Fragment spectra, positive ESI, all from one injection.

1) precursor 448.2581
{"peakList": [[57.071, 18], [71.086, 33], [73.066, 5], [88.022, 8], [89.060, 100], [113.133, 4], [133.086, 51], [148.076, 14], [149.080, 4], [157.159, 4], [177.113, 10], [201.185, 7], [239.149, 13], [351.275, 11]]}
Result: Ion C18H42NO9S+, likely [M+NH4]+ of C18H38O9S; structure open. tR 19.5 min.
Chance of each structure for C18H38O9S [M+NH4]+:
  CCCCCCCCOCCOCCOCCOCCOCCOS(=O)(=O)O 0.53
  something else 0.47

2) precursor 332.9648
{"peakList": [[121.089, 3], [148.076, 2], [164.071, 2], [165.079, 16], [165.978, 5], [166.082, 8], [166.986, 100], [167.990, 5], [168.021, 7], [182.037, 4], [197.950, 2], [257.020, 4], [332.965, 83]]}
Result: No annotation. tR 15.3 min.

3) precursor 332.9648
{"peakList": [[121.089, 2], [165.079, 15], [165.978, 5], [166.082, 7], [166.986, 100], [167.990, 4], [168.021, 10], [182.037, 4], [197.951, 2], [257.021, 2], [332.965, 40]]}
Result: Unassigned. tR 15.3 min.

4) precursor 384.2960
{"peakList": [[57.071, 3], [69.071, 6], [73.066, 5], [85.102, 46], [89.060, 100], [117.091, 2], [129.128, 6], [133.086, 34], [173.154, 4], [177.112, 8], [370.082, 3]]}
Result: Ion C18H42NO7+, likely [M+NH4]+ of C18H38O7; structure open. Class: Organooxygen compounds. tR 17.0 min.
Chance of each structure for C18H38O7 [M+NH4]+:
  CCCCCCOCCOCCOCCOCCOCCOCCO 0.16
  CCC(C)CCOCCOCCOCCOCCOCCOCCO 0.10
  CC(C)CCCOCCOCCOCCOCCOCCOCCO (in silico) 0.04
  something else 0.70

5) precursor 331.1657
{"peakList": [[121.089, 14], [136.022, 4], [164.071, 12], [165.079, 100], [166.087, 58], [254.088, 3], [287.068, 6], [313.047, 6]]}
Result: Composition C18H23N2O4+; not identified further. Class: Benzene and substituted derivatives. tR 15.4 min.

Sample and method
Source given for the study: environmental samples
Study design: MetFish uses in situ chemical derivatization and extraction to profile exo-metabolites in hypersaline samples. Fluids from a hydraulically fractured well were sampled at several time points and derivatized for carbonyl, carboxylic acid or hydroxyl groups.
This injection: method: hydroxyl derivatization
Project: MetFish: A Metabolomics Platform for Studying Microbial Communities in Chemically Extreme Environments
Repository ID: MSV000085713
